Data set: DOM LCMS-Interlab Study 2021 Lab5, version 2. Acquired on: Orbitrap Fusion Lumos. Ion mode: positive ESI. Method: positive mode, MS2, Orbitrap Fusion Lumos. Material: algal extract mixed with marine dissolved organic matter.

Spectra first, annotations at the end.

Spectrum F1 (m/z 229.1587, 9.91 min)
(55.054, 12) (C4H7+)
(81.070, 16) (C6H9+)
(83.085, 16) (C6H11+)
(95.085, 20) (C7H11+)
(105.070, 15) (C8H9+)
(107.085, 14) (C8H11+)
(109.101, 14) (C8H13+)
(145.101, 15) (C11H13+ (loss of C5H8O))
(159.117, 12) (C12H15+ (loss of C4H6O))
(169.101, 22) (C13H13+ (loss of C3H8O))
(173.096, 14) (C12H13O+ (loss of C4H8))
(183.116, 13) (C14H15+ (loss of C2H6O))
(187.111, 17) (C13H15O+ (loss of C3H6))
(229.158, 100) (precursor)
Spectrum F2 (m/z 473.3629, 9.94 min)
(81.069, 6) (C6H9+)
(95.085, 9) (C7H11+)
(97.101, 6) (C7H13+)
(107.085, 6) (C8H11+)
(109.101, 10) (C8H13+)
(119.085, 6) (C9H11+)
(121.101, 8) (C9H13+)
(133.101, 7) (C10H13+)
(145.101, 6) (C11H13+)
(277.179, 15) (C17H25O3+)
(395.221, 6)
(441.226, 8)
(455.278, 7)
(473.361, 100) (precursor)
Spectrum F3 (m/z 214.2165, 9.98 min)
(57.070, 15) (C4H9+)
(69.070, 2) (C5H9+)
(74.096, 3) (C4H12N+)
(84.081, 3) (C5H10N+)
(85.065, 3) (C5H9O+)
(95.085, 1) (C7H11+)
(102.001, 2)
(102.091, 12) (C5H12NO+)
(130.159, 23) (C8H20N+ (loss of C5H8O))
(158.105, 1)
(158.154, 17) (C9H20NO+ (loss of C4H8))
(172.120, 2)
(186.135, 1)
(214.216, 100) (precursor)
Spectrum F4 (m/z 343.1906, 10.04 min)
(81.070, 11) (C6H9+)
(95.085, 13) (C7H11+)
(107.085, 10) (C8H11+)
(109.101, 9) (C8H13+)
(133.101, 10) (C10H13+)
(223.148, 11) (C17H19+)
(265.158, 14) (C19H21O+ (loss of C2H6O3))
(269.153, 53) (C18H21O2+ (loss of C3H6O2))
(283.132, 9) (C18H19O3+ (loss of C3H8O))
(283.169, 25) (C19H23O2+ (loss of C2H4O2))
(293.153, 11) (C20H21O2+ (loss of CH6O2))
(311.164, 69) (C20H23O3+ (loss of CH4O))
(325.179, 12) (C21H25O3+ (loss of H2O))
(343.190, 100) (precursor)
Spectrum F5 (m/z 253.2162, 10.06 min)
(57.033, 72) (C3H5O+)
(67.054, 44) (C5H7+)
(69.070, 46) (C5H9+)
(81.070, 88) (C6H9+)
(85.064, 49) (C5H9O+)
(93.070, 39) (C7H9+)
(95.085, 100) (C7H11+)
(107.085, 36) (C8H11+)
(109.101, 64) (C8H13+)
(119.085, 36) (C9H11+)
(121.101, 34) (C9H13+)
(133.101, 31) (C10H13+)
(137.096, 35) (C9H13O+)
(225.185, 59) (C14H25O2+ (loss of C2H4))
Spectrum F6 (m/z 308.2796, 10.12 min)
(71.085, 29) (C5H11+)
(81.070, 8) (C6H9+)
(85.101, 23) (C6H13+)
(89.059, 100)
(90.976, 7)
(95.085, 9) (C7H11+)
(107.070, 7) (C4H11O3+)
(119.085, 7) (C9H11+)
(133.086, 19)
(151.096, 67) (C6H15O4+)
(173.081, 10)
(249.185, 8)
(277.180, 14)
(291.253, 12) (C16H35O4+ (loss of NH3))
Spectrum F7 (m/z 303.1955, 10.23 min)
(81.070, 19) (C6H9+)
(95.085, 23) (C7H11+)
(107.085, 14) (C8H11+)
(109.101, 15) (C8H13+)
(111.044, 16) (C6H7O2+)
(119.085, 17) (C9H11+)
(121.101, 13) (C9H13+)
(135.044, 21) (C8H7O2+)
(145.101, 15) (C11H13+)
(243.174, 14) (C17H23O+ (loss of C2H4O2))
(261.185, 47) (C17H25O2+ (loss of C2H2O))
(271.169, 16) (C18H23O2+ (loss of CH4O))
(275.200, 19) (C18H27O2+ (loss of CO))
(303.195, 100) (precursor)
Spectrum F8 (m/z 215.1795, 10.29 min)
(81.070, 11) (C6H9+)
(91.054, 12) (C7H7+)
(95.085, 12) (C7H11+)
(105.070, 11) (C8H9+)
(119.085, 15) (C9H11+ (loss of C7H12))
(121.101, 13) (C9H13+ (loss of C7H10))
(131.085, 18) (C10H11+ (loss of C6H12))
(133.101, 27) (C10H13+ (loss of C6H10))
(145.101, 29) (C11H13+ (loss of C5H10))
(159.117, 26) (C12H15+ (loss of C4H8))
(173.096, 12)
(173.132, 21) (C13H17+ (loss of C3H6))
(187.148, 10) (C14H19+ (loss of C2H4))
(215.179, 100) (precursor)
Spectrum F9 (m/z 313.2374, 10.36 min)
(69.070, 10) (C5H9+)
(71.085, 10) (C5H11+)
(81.070, 11) (C6H9+)
(83.085, 9) (C6H11+)
(95.085, 15) (C7H11+)
(109.101, 9) (C8H13+)
(121.101, 6) (C9H13+)
(133.101, 7) (C10H13+)
(147.117, 6) (C11H15+)
(217.195, 9) (C16H25+ (loss of C2H8O4))
(235.205, 18) (C16H27O+ (loss of C2H6O3))
(245.190, 9) (C17H25O+ (loss of CH8O3))
(263.200, 100) (C17H27O2+ (loss of CH6O2))
(281.211, 11) (C17H29O3+ (loss of CH4O))
Spectrum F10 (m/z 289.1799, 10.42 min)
(81.069, 14) (C6H9+)
(93.069, 22) (C7H9+)
(95.085, 18) (C7H11+)
(105.069, 12) (C8H9+)
(107.085, 16) (C8H11+)
(119.085, 16) (C9H11+)
(121.101, 16) (C9H13+)
(133.101, 15) (C10H13+)
(145.101, 15) (C11H13+)
(159.116, 14) (C12H15+)
(229.158, 17)
(243.174, 18) (C17H23O+ (loss of CH2O2))
(271.169, 13) (C18H23O2+ (loss of H2O))
(289.179, 100) (precursor)
Spectrum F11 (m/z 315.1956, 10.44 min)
(81.069, 14) (C6H9+)
(95.085, 15) (C7H11+)
(119.085, 12) (C9H11+)
(121.101, 12) (C9H13+)
(157.101, 13) (C12H13+)
(159.116, 13) (C12H15+)
(213.127, 15) (C15H17O+)
(237.163, 13) (C18H21+ (loss of C2H6O3))
(241.158, 19) (C17H21O+ (loss of C3H6O2))
(255.137, 17) (C17H19O2+ (loss of C3H8O))
(255.174, 30) (C18H23O+ (loss of C2H4O2))
(283.169, 34) (C19H23O2+ (loss of CH4O))
(297.184, 19) (C20H25O2+ (loss of H2O))
(315.194, 100) (precursor)
Spectrum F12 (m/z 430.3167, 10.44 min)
(81.069, 23) (C6H9+)
(93.070, 26) (C7H9+)
(95.085, 35) (C7H11+)
(109.101, 33) (C8H13+)
(121.101, 28) (C9H13+)
(303.231, 57) (C20H31O2+)
(313.215, 21) (C21H29O2+)
(321.242, 20) (C20H33O3+)
(331.227, 88) (C21H31O3+ (loss of C2H13NO3))
(335.258, 27) (C21H35O3+ (loss of C2H9NO3))
(345.242, 23) (C22H33O3+ (loss of CH11NO3))
(349.237, 88) (C21H33O4+ (loss of C2H11NO2))
(363.253, 100) (C22H35O4+ (loss of CH9NO2))
(381.263, 43) (C22H37O5+ (loss of CH7NO))
Spectrum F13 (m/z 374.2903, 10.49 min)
(81.070, 15) (C6H9+)
(95.085, 21) (C7H11+)
(109.101, 12) (C8H13+)
(121.101, 10) (C9H13+)
(123.117, 14) (C9H15+)
(229.195, 12) (C17H25+)
(247.205, 17) (C17H27O+)
(257.190, 8) (C18H25O+)
(265.216, 19) (C17H29O2+)
(275.200, 43) (C18H27O2+ (loss of C2H13NO3))
(279.232, 50) (C18H31O2+ (loss of C2H9NO3))
(293.211, 100) (C18H29O3+ (loss of C2H11NO2))
(325.237, 66) (C19H33O4+ (loss of CH7NO))
(343.248, 18) (C19H35O5+ (loss of CH5N))
Spectrum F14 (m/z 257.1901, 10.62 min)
(69.070, 22) (C5H9+)
(81.069, 18) (C6H9+)
(93.069, 13) (C7H9+)
(95.085, 20) (C7H11+)
(97.101, 14) (C7H13+)
(109.101, 16) (C8H13+)
(121.101, 17) (C9H13+)
(139.111, 13) (C9H15O+)
(145.101, 18) (C11H13+)
(173.132, 14) (C13H17+ (loss of C5H8O))
(183.116, 15) (C14H15+ (loss of C4H10O))
(189.163, 13) (C14H21+ (loss of C4H4O))
(197.132, 24) (C15H17+ (loss of C3H8O))
(257.189, 100) (precursor)
Spectrum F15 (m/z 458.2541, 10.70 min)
(95.085, 7) (C7H11+)
(109.101, 12) (C8H13+)
(149.132, 9) (C11H17+)
(191.179, 17) (C14H23+)
(205.195, 7) (C15H25+)
(222.039, 18) (C10H8NO5+)
(236.055, 64) (C11H10NO5+)
(331.263, 8)
(377.269, 13)
(380.222, 12) (C24H30NO3+ (loss of C2H6O3))
(409.294, 11)
(426.229, 9)
(440.243, 100) (C26H34NO5+ (loss of H2O))
(458.254, 28) (precursor)
Spectrum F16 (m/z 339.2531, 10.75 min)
(67.054, 34) (C5H7+)
(69.070, 34) (C5H9+)
(81.070, 75) (C6H9+)
(83.085, 34) (C6H11+)
(93.070, 38) (C7H9+)
(95.085, 96) (C7H11+)
(107.085, 33) (C8H11+)
(109.101, 72) (C8H13+)
(121.101, 39) (C9H13+)
(135.117, 37) (C10H15+)
(149.132, 32) (C11H17+)
(261.221, 33)
(289.216, 93) (C19H29O2+ (loss of CH6O2))
(307.227, 100) (C19H31O3+ (loss of CH4O))
Spectrum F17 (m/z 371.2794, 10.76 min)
(67.054, 33) (C5H7+)
(81.070, 85) (C6H9+)
(83.085, 34) (C6H11+)
(95.085, 100) (C7H11+)
(109.101, 84) (C8H13+)
(121.101, 36) (C9H13+)
(123.117, 47) (C9H15+)
(135.117, 36) (C10H15+)
(147.117, 34) (C11H15+)
(243.211, 36) (C18H27+)
(261.221, 53) (C18H29O+)
(289.216, 86)
(293.247, 69)
(307.227, 99)
Spectrum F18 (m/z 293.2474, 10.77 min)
(67.054, 50) (C5H7+)
(69.070, 15) (C5H9+)
(81.070, 92) (C6H9+)
(93.070, 18) (C7H9+)
(95.085, 100) (C7H11+)
(107.085, 21) (C8H11+)
(109.101, 56) (C8H13+)
(121.101, 26) (C9H13+)
(123.117, 30) (C9H15+)
(135.117, 19) (C10H15+)
(137.132, 16) (C10H17+)
(147.117, 16) (C11H15+)
(161.132, 15) (C12H17+)
(293.247, 40) (precursor)
Spectrum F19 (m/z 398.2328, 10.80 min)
(95.085, 18) (C7H11+)
(109.101, 19) (C8H13+)
(121.101, 12) (C9H13+)
(135.117, 12) (C10H15+)
(191.179, 21) (C14H23+)
(208.060, 8) (C10H10NO4+)
(242.081, 8) (C14H12NO3+)
(256.096, 10) (C15H14NO3+)
(274.107, 9) (C15H16NO4+)
(322.216, 6) (C22H28NO+ (loss of C2H4O3))
(354.242, 34) (C23H32NO2+ (loss of CO2))
(362.211, 6) (C24H28NO2+ (loss of 2 H2O))
(380.222, 20) (C24H30NO3+ (loss of H2O))
(398.232, 100) (precursor)
Spectrum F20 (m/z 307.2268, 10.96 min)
(67.054, 19) (C5H7+)
(69.070, 24) (C5H9+)
(81.033, 22) (C5H5O+)
(81.070, 30) (C6H9+)
(93.070, 30) (C7H9+)
(95.049, 23) (C6H7O+)
(95.085, 21) (C7H11+)
(107.085, 24) (C8H11+)
(109.101, 16) (C8H13+)
(125.096, 18) (C8H13O+)
(133.101, 18) (C10H13+)
(151.112, 43) (C10H15O+)
(161.132, 20) (C12H17+)
(277.216, 100) (C18H29O2+ (loss of CH2O))

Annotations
F1 (229.1587): Ion formula C16H21O+; adduct and structure open.
F2 (473.3629): Ion formula C30H49O4+; adduct and structure open.
F3 (214.2165): Likely formula C13H27NO ([M+H]+, ion C13H28NO+).
Structure candidates for C13H27NO [M+H]+, most likely first: N,N-dibutylpentanamide, CCCCC(=O)N(CCCC)CCCC 0.17 | other 0.83
F4 (343.1906): Ion formula C21H27O4+; adduct and structure open.
F5 (253.2162): Ion formula C16H29O2+; adduct and structure open.
F6 (308.2796): Likely formula C16H34O4 ([M+NH4]+, ion C16H38NO4+). Likely class: Organooxygen compounds.
Structure candidates for C16H34O4 [M+NH4]+, most likely first: 2-[2-(2-decoxyethoxy)ethoxy]ethanol, CCCCCCCCCCOCCOCCOCCO 0.55 | 2-[2-[2-(8-methylnonoxy)ethoxy]ethoxy]ethanol, CC(C)CCCCCCCOCCOCCOCCO 0.11 | other 0.34
F7 (303.1955): Ion formula C19H27O3+; adduct and structure open.
F8 (215.1795): Ion formula C16H23+; adduct and structure open.
F9 (313.2374): Likely formula C18H32O4 ([M+H]+, ion C18H33O4+).
F10 (289.1799): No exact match. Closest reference: FA 18:4;O ([M+H-H2O]+ 275.2006), shifted by +13.9793 (+O -H2). Ion formula C18H25O3+. The link is tentative.
F11 (315.1956): Ion formula C20H27O3+; adduct and structure open.
F12 (430.3167): Ion formula C23H44NO6+; adduct and structure open.
F13 (374.2903): Ion formula C20H40NO5+; adduct and structure open.
F14 (257.1901): Ion formula C18H25O+; adduct and structure open.
F15 (458.2541): Ion formula C26H36NO6+; adduct and structure open.
F16 (339.2531): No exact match. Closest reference: FA 18:1;O methyl ester ([M+H-H2O]+ 295.2632), shifted by +43.9898 (+CO2). That gives C20H35O4+. The scaffold is a hypothesis.
F17 (371.2794): Level 3: related to MG 18:3, with +H2O (+18.0106 Da). Ion formula C21H39O5+. The link is tentative.
F18 (293.2474): Ion formula C19H33O2+; adduct and structure open.
F19 (398.2328): Ion formula C24H32NO4+; adduct and structure open.
F20 (307.2268): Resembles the [M+H]+ spectrum of FA 18:3;O (m/z 295.2268); the precursor differs by +C. So [M+H]+ of C19H30O3. The formula is firmer than the structure.
